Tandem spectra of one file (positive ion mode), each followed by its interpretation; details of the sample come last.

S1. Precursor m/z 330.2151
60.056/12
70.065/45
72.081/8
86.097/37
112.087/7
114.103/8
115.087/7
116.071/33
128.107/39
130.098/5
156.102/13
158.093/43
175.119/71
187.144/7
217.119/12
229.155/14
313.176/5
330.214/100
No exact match. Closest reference: isoleucylarginine, CCC(C)C(N)C(=O)NC(CCCN=C(N)N)C(=O)O ([M+H]+ 288.2030), shifted by +42.0106 (+C2H2O). Formula C14H27N5O4, [M+H]+. The link is tentative. RT = 69 s.
Peaks: 70.065 C4H8N+; 72.081 C4H10N+; 86.097 C5H12N+; 112.087 C5H10N3+; 114.103 C5H12N3+; 115.087 C5H11N2O+; 116.071 C5H10NO2+; 128.107 C7H14NO+; 130.098 C5H12N3O+; 158.093 C6H12N3O2+; 175.119 C6H15N4O2+; 229.155 C11H21N2O3+; 330.214 C14H28N5O4+ precursor

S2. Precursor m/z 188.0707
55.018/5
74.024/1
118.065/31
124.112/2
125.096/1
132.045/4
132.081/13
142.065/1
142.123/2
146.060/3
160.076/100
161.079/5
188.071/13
Ion formula C11H10NO2+; adduct and structure open. (p = 1.00). RT = 69 s.
Peaks: 55.018 C3H3O+; 118.065 C8H8N+ (loss of C3H2O2); 132.081 C9H10N+ (loss of C2O2); 160.076 C10H10NO+ (loss of CO); 188.071 C11H10NO2+ precursor

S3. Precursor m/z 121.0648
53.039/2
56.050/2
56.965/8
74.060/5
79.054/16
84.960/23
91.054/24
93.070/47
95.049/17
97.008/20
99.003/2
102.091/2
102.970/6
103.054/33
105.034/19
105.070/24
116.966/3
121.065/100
Ion formula C8H9O+; adduct and structure open. (p = 1.00). RT = 75 s.
Peaks: 53.039 C4H5+ (loss of C4H4O); 79.054 C6H7+ (loss of C2H2O); 91.054 C7H7+ (loss of CH2O); 93.070 C7H9+ (loss of CO); 95.049 C6H7O+ (loss of C2H2); 103.054 C8H7+ (loss of H2O); 105.034 C7H5O+ (loss of CH4); 121.065 C8H9O+ precursor

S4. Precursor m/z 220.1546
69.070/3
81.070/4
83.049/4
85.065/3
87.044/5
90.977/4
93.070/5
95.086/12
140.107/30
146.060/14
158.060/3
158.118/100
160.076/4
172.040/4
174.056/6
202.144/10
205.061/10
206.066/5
Likely formula C10H21NO4 ([M+H]+, ion C10H22NO4+). (p = 0.92). RT = 76 s.
Peaks: 81.070 C6H9+; 87.044 C4H7O2+; 93.070 C7H9+; 95.086 C7H11+; 140.107 C8H14NO+ (loss of C2H8O3); 158.118 C8H16NO2+ (loss of C2H6O2); 202.144 C10H20NO3+ (loss of H2O)

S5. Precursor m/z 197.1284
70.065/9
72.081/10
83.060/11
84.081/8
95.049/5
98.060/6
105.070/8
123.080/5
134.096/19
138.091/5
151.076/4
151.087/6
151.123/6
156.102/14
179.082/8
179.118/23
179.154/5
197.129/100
Ion formula C10H17N2O2+; adduct and structure open. (p = 0.97). RT = 83 s.
Peaks: 70.065 C4H8N+; 72.081 C4H10N+; 83.060 C4H7N2+; 84.081 C5H10N+; 95.049 C6H7O+; 98.060 C5H8NO+ (loss of C5H9NO); 105.070 C8H9+ (loss of C2H8N2O2); 123.080 C8H11O+ (loss of C2H6N2O); 134.096 C9H12N+ (loss of CH5NO2); 138.091 C8H12NO+ (loss of C2H5NO); 151.076 C9H11O2+ (loss of CH6N2); 151.087 C8H11N2O+ (loss of C2H6O); 151.123 C9H15N2+ (loss of CH2O2); 156.102 C8H14NO2+ (loss of C2H3N); 179.118 C10H15N2O+ (loss of H2O); 197.129 C10H17N2O2+ precursor

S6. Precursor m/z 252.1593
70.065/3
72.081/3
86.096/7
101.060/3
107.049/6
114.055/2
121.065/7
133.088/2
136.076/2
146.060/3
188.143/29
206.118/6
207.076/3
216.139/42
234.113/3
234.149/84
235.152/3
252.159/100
Likely formula C14H21NO3 ([M+H]+, ion C14H22NO3+). (p = 0.93). RT = 84 s.
Peaks: 86.096 C5H12N+; 107.049 C7H7O+; 121.065 C8H9O+; 188.143 C13H18N+ (loss of CH2O2 + H2O); 206.118 C12H16NO2+ (loss of C2H6O); 216.139 C14H18NO+ (loss of 2 H2O); 234.149 C14H20NO2+ (loss of H2O); 252.159 C14H22NO3+ precursor

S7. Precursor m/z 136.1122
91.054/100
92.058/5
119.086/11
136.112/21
Ion formula C9H14N+; adduct and structure open. Likely class: Benzene and substituted derivatives. (p = 1.00). RT = 89 s.
Peaks: 91.054 C7H7+ (loss of C2H7N); 119.086 C9H11+ (loss of NH3); 136.112 C9H14N+ precursor

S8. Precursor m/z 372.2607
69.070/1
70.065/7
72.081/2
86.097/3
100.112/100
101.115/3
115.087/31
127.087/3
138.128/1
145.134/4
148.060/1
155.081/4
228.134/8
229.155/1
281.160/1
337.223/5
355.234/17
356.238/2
Ion formula probably C17H34N5O4+. (p = 0.80). RT = 91 s.
Peaks: 70.065 C4H8N+; 100.112 C6H14N+; 115.087 C5H11N2O+; 145.134 C7H17N2O+; 228.134 C10H18N3O3+; 337.223 C17H29N4O3+ (loss of H2O + NH3); 355.234 C17H31N4O4+ (loss of NH3)

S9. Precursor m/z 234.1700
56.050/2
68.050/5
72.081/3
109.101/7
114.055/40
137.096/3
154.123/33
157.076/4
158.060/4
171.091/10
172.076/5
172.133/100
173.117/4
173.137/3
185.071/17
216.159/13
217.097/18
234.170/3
Likely formula C11H23NO4 ([M+H]+, ion C11H24NO4+). (p = 0.90). RT = 93 s.
Peaks: 68.050 C4H6N+; 109.101 C8H13+; 114.055 C5H8NO2+; 154.123 C9H16NO+ (loss of C2H8O3); 172.133 C9H18NO2+ (loss of C2H6O2); 173.117 C9H17O3+ (loss of C2H7NO); 216.159 C11H22NO3+ (loss of H2O); 234.170 C11H24NO4+ precursor

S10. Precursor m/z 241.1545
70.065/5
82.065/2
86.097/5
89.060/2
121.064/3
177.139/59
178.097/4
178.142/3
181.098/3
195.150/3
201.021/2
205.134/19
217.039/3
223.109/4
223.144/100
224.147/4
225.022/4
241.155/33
Ion formula C12H21N2O3+; adduct and structure open. (p = 0.99). RT = 93 s.
Peaks: 70.065 C4H8N+; 86.097 C5H12N+; 177.139 C11H17N2+ (loss of CH2O2 + H2O); 205.134 C12H17N2O+ (loss of 2 H2O); 223.144 C12H19N2O2+ (loss of H2O); 241.155 C12H21N2O3+ precursor

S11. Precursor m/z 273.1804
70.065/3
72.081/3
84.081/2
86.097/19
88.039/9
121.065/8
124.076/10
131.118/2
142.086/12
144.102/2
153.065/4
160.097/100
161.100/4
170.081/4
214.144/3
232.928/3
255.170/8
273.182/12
Likely formula C13H24N2O4 ([M+H]+, ion C13H25N2O4+). (p = 0.95). RT = 93 s.
Candidates for C13H24N2O4 [M+H]+, with the chance of each: CC(C)CC(N)C(=O)N1CCCC1C(O)CC(=O)O (in silico), p=0.14; CCC(C)C(N)C(=O)N1CCCC1C(O)CC(=O)O (in silico), p=0.05; other, p=0.81
Peaks: 86.097 C5H12N+; 88.039 C3H6NO2+; 121.065 C8H9O+; 124.076 C7H10NO+; 142.086 C7H12NO2+; 160.097 C7H14NO3+; 170.081 C8H12NO3+; 255.170 C13H23N2O3+ (loss of H2O); 273.182 C13H25N2O4+ precursor

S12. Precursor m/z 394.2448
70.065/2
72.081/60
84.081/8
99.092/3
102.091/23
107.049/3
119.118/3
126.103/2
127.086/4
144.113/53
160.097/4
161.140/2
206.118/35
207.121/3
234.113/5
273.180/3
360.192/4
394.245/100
Formula only (level 4): C19H31N5O4, [M+H]+. RT = 94 s.
Peaks: 70.065 C4H8N+; 72.081 C4H10N+; 84.081 C5H10N+; 99.092 C5H11N2+; 102.091 C5H12NO+; 107.049 C7H7O+; 119.118 C5H15N2O+; 127.086 C6H11N2O+; 144.113 C6H14N3O+; 160.097 C7H14NO3+; 206.118 C12H16NO2+; 234.113 C13H16NO3+; 273.180 C13H25N2O4+; 394.245 C19H32N5O4+ precursor

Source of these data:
Source given for the study: environmental samples
Mass spectrometer: Q Exactive
Preparation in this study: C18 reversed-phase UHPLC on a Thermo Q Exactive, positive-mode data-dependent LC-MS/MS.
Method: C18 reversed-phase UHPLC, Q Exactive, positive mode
Dataset: EMP 500 Metabolomics
Keywords: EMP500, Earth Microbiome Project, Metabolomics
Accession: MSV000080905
